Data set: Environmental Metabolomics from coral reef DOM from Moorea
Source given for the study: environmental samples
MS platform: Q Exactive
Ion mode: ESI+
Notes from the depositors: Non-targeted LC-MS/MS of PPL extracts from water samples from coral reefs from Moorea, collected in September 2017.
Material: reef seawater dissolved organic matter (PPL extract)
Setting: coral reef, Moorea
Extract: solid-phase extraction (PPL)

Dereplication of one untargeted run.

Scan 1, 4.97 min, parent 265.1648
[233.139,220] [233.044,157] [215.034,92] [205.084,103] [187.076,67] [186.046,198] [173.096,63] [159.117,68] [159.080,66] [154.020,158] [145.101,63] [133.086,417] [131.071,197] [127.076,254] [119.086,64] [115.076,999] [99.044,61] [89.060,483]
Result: Ion formula C12H25O6+; adduct and structure open.
Peak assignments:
  233.139 C11H21O5+ (loss of CH4O)
  145.101 C11H13+
  133.086 C6H13O3+
  131.071 C6H11O3+
  127.076 C7H11O2+
  119.086 C9H11+
  115.076 C6H11O2+
  99.044 C5H7O2+
  89.060 C4H9O2+

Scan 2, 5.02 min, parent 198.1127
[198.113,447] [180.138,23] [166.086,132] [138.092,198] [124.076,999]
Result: Ion C10H16NO3+, likely [M+H]+ of C10H15NO3; structure open.
Peak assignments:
  198.113 precursor
  166.086 C9H12NO2+ (loss of CH4O)
  138.092 C8H12NO+ (loss of C2H4O2)
  124.076 C7H10NO+ (loss of C3H6O2)

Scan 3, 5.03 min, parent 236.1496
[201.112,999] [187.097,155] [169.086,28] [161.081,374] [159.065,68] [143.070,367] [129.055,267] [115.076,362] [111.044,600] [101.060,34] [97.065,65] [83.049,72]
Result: Ion formula C10H22NO5+; adduct and structure open.
Peak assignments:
  201.112 C10H17O4+ (loss of H2O + NH3)
  187.097 C9H15O4+ (loss of CH7NO)
  161.081 C7H13O4+ (loss of C3H9NO)
  159.065 C7H11O4+ (loss of C3H11NO)
  143.070 C7H11O3+ (loss of C3H11NO2)
  129.055 C6H9O3+
  115.076 C6H11O2+
  111.044 C6H7O2+
  97.065 C6H9O+
  83.049 C5H7O+

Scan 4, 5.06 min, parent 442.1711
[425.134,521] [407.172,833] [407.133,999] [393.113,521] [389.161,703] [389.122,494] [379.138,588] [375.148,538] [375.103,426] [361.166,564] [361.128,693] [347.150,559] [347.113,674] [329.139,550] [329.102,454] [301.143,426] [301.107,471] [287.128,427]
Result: Ion C20H28NO10+, likely [M+NH4]+ of C20H24O10; structure open.
Peak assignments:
  407.133 C20H23O9+ (loss of H2O + NH3)
  389.122 C20H21O8+ (loss of 2 H2O + NH3)
  379.138 C19H23O8+ (loss of CH5NO2)
  361.128 C19H21O7+ (loss of CH7NO3)
  347.150 C19H23O6+ (loss of CH5NO4)
  347.113 C18H19O7+ (loss of C2H9NO3)
  329.139 C19H21O5+
  329.102 C18H17O6+
  301.143 C18H21O4+
  301.107 C17H17O5+
  287.128 C17H19O4+

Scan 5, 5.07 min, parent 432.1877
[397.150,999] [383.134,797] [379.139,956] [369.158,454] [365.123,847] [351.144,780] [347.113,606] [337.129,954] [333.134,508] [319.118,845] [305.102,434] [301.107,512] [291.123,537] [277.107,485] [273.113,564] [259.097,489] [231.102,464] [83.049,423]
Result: Ion C19H30NO10+, likely [M+NH4]+ of C19H26O10; structure open.
Peak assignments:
  397.150 C19H25O9+ (loss of H2O + NH3)
  383.134 C18H23O9+ (loss of CH7NO)
  379.139 C19H23O8+ (loss of 2 H2O + NH3)
  365.123 C18H21O8+ (loss of CH9NO2)
  351.144 C18H23O7+ (loss of CH7NO3)
  347.113 C18H19O7+ (loss of CH11NO3)
  337.129 C17H21O7+ (loss of C2H9NO3)
  333.134 C18H21O6+ (loss of CH9NO4)
  319.118 C17H19O6+
  305.102 C16H17O6+
  301.107 C17H17O5+
  291.123 C16H19O5+
  273.113 C16H17O4+
  231.102 C14H15O3+
  83.049 C5H7O+

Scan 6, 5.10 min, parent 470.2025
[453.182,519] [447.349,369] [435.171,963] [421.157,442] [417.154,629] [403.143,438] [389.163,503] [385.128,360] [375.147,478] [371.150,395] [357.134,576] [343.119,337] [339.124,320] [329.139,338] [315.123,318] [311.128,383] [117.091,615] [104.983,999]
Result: Ion formula C22H32NO10+; adduct and structure open.
Peak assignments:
  417.154 C22H25O8+ (loss of 2 H2O + NH3)
  385.128 C21H21O7+ (loss of CH11NO3)
  371.150 C21H23O6+ (loss of CH9NO4)
  357.134 C20H21O6+
  343.119 C19H19O6+
  339.124 C20H19O5+
  329.139 C19H21O5+
  311.128 C19H19O4+
  117.091 C6H13O2+
  104.983 C2HO5+

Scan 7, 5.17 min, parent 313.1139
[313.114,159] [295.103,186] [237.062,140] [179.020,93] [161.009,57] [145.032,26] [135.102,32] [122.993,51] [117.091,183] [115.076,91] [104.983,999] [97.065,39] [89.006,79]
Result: Ion C12H25O5S2+, likely [M+H]+ of C12H24O5S2; structure open.
Peak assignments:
  313.114 precursor
  295.103 C12H23O4S2+ (loss of H2O)
  237.062 C9H17O3S2+ (loss of C3H8O2)
  179.020 C6H11O2S2+
  161.009 C6H9OS2+
  122.993 C3H7OS2+
  117.091 C6H13O2+
  115.076 C6H11O2+
  89.006 C3H5OS+

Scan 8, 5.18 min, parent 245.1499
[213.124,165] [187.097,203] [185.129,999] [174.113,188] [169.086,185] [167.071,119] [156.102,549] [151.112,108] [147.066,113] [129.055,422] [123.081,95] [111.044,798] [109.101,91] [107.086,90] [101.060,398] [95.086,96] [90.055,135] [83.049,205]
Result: Best ion formula, uncertain: C11H21N2O4+.
Peak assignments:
  213.124 C10H17N2O3+ (loss of CH4O)
  187.097 C9H15O4+ (loss of C2H6N2)
  185.129 C9H17N2O2+ (loss of C2H4O2)
  174.113 C8H16NO3+ (loss of C3H5NO)
  169.086 C9H13O3+ (loss of C2H8N2O)
  167.071 C9H11O3+ (loss of C2H10N2O)
  156.102 C8H14NO2+ (loss of C3H7NO2)
  151.112 C10H15O+ (loss of CH6N2O3)
  147.066 C6H11O4+ (loss of C5H10N2)
  129.055 C6H9O3+
  123.081 C8H11O+
  111.044 C6H7O2+
  109.101 C8H13+
  107.086 C8H11+
  101.060 C5H9O2+
  95.086 C7H11+
  90.055 C3H8NO2+
  83.049 C5H7O+

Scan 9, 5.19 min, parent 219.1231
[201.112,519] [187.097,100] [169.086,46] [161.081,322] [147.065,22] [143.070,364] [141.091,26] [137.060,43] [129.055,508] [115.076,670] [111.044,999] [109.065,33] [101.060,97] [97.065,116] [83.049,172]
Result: Ion C10H19O5+, likely [M+H]+ of C10H18O5; structure open.
Candidates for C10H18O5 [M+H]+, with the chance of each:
  6-O-(3-hydroxypropyl) 1-O-methyl hexanedioate, COC(=O)CCCCC(=O)OCCCO 0.13
  7-(3-hydroxypropoxy)-7-oxoheptanoic acid, O=C(O)CCCCCC(=O)OCCCO (in silico) 0.10
  7-(2-methoxyethoxy)-7-oxoheptanoic acid, COCCOC(=O)CCCCCC(=O)O 0.04
  not listed 0.73
Peak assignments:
  201.112 C10H17O4+ (loss of H2O)
  187.097 C9H15O4+ (loss of CH4O)
  169.086 C9H13O3+ (loss of CH6O2)
  161.081 C7H13O4+ (loss of C3H6O)
  143.070 C7H11O3+ (loss of C3H8O2)
  137.060 C8H9O2+ (loss of C2H10O3)
  129.055 C6H9O3+ (loss of C4H10O2)
  115.076 C6H11O2+
  111.044 C6H7O2+
  101.060 C5H9O2+
  97.065 C6H9O+
  83.049 C5H7O+

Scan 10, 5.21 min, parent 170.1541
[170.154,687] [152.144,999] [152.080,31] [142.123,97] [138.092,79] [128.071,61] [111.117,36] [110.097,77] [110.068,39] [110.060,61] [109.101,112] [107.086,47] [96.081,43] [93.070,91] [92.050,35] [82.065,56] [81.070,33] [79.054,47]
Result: Ion formula C10H20NO+; adduct and structure open.
Peak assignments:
  170.154 precursor
  152.144 C10H18N+ (loss of H2O)
  142.123 C8H16NO+ (loss of C2H4)
  110.097 C7H12N+ (loss of C3H8O)
  109.101 C8H13+ (loss of C2H7NO)
  107.086 C8H11+ (loss of C2H9NO)
  96.081 C6H10N+ (loss of C4H10O)
  93.070 C7H9+ (loss of C3H11NO)
  82.065 C5H8N+ (loss of C5H12O)
  79.054 C6H7+ (loss of C4H13NO)

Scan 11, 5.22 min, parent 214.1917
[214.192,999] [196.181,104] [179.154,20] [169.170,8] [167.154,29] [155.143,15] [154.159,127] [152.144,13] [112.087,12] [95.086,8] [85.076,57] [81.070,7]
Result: Ion formula C11H24N3O+; adduct and structure open.
Peak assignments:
  214.192 precursor
  196.181 C11H22N3+ (loss of H2O)
  179.154 C11H19N2+ (loss of H2O + NH3)
  169.170 C10H21N2+ (loss of CH3NO)
  167.154 C10H19N2+ (loss of CH5NO)
  155.143 C10H19O+ (loss of CH5N3)
  154.159 C10H20N+ (loss of CH4N2O)
  152.144 C10H18N+ (loss of CH6N2O)
  112.087 C5H10N3+
  95.086 C7H11+
  85.076 C4H9N2+
  81.070 C6H9+

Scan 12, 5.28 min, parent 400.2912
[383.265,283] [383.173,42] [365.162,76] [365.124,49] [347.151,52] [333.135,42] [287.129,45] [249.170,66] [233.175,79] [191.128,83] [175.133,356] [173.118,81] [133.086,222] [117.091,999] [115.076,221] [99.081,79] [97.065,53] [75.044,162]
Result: Ion C18H42NO8+, likely [M+NH4]+ of C18H38O8; structure open.
Candidates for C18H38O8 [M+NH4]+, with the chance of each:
  CC(CO)OCC(C)OCC(C)OCC(C)OCC(C)OCC(O)CO (in silico) 0.07
  CC(O)COC(C)COC(C)COC(C)COC(C)COCC(O)CO (in silico) 0.04
  not listed 0.89
Peak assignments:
  383.265 C18H39O8+ (loss of NH3)
  191.128 C9H19O4+
  175.133 C9H19O3+
  173.118 C9H17O3+
  133.086 C6H13O3+
  117.091 C6H13O2+
  115.076 C6H11O2+
  99.081 C6H11O+
  97.065 C6H9O+
  75.044 C3H7O2+

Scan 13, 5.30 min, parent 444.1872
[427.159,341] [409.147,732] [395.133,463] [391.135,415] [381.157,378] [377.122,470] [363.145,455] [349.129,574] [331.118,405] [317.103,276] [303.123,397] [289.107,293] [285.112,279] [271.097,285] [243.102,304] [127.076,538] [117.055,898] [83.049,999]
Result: Ion C20H30NO10+, likely [M+NH4]+ of C20H26O10; structure open.
Peak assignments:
  427.159 C20H27O10+ (loss of NH3)
  395.133 C19H23O9+ (loss of CH7NO)
  363.145 C19H23O7+ (loss of CH7NO3)
  349.129 C18H21O7+ (loss of C2H9NO3)
  331.118 C18H19O6+
  317.103 C17H17O6+
  303.123 C17H19O5+
  285.112 C17H17O4+
  243.102 C15H15O3+
  127.076 C7H11O2+
  117.055 C5H9O3+
  83.049 C5H7O+

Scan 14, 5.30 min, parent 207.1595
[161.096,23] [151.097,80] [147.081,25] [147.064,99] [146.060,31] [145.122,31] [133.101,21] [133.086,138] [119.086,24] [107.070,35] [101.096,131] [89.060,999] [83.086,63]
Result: [M+H]+ of C10H22O4: Triethylene glycol monobutyl ether, CCCCOCCOCCOCCO.
Candidates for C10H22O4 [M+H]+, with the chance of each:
  Triethylene glycol monobutyl ether, CCCCOCCOCCOCCO 0.97
  not listed 0.03
Peak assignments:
  151.097 C6H15O4+ from *OCCOCCOCCO
  133.086 C6H13O3+ from *CCOCCOCCO
  101.096 C6H13O+ from *CCOCCCC
  89.060 C4H9O2+ from *CCOCCO
  83.086 C6H11+

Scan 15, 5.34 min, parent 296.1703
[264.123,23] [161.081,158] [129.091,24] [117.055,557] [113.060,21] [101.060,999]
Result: Ion C12H26NO7+, likely [M+NH4]+ of C12H22O7; structure open.
Peak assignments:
  161.081 C7H13O4+
  117.055 C5H9O3+
  101.060 C5H9O2+

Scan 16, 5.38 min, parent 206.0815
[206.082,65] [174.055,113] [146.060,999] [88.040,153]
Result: Ion C11H12NO3+, likely [M+H]+ of C11H11NO3; structure open.
Peak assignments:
  206.082 precursor
  174.055 C10H8NO2+ (loss of CH4O)
  146.060 C9H8NO+ (loss of C2H4O2)
  88.040 C3H6NO2+

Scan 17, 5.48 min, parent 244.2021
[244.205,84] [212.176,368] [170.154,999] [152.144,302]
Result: Ion formula C12H26N3O2+; adduct and structure open.
Peak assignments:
  244.205 precursor
  212.176 C11H22N3O+ (loss of CH4O)
  170.154 C10H20NO+ (loss of C2H6N2O)
  152.144 C10H18N+ (loss of C2H8N2O2)

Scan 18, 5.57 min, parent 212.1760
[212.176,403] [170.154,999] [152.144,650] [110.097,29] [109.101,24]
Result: Ion formula C11H22N3O+; adduct and structure open.
Peak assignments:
  212.176 precursor
  170.154 C10H20NO+ (loss of CH2N2)
  152.144 C10H18N+ (loss of CH4N2O)

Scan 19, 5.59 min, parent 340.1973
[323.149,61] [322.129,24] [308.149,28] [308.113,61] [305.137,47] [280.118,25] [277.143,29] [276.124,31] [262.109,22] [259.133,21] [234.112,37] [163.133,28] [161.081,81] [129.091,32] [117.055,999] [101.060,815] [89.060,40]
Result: Ion C14H30NO8+, likely [M+NH4]+ of C14H26O8; structure open.
Candidates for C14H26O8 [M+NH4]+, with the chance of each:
  COC(=O)COCCOCCOCCOCCOCC(C)=O (in silico) 0.13
  COC(=O)CCOCCOCCOCCOCCC(=O)OC 0.03
  O=CCCOCCOCCOCCOCCOCCC(=O)O 0.03
  not listed 0.81
Peak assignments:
  161.081 C7H13O4+
  117.055 C5H9O3+
  101.060 C5H9O2+
  89.060 C4H9O2+

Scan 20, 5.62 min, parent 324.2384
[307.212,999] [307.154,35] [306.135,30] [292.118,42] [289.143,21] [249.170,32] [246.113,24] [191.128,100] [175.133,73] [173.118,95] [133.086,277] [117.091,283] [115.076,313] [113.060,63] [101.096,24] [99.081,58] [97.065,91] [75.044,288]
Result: Ion C15H34NO6+, likely [M+NH4]+ of C15H30O6; structure open.
Peak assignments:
  307.212 C15H31O6+ (loss of NH3)
  191.128 C9H19O4+
  175.133 C9H19O3+
  173.118 C9H17O3+
  133.086 C6H13O3+
  117.091 C6H13O2+
  115.076 C6H11O2+
  113.060 C6H9O2+
  99.081 C6H11O+
  97.065 C6H9O+
  75.044 C3H7O2+
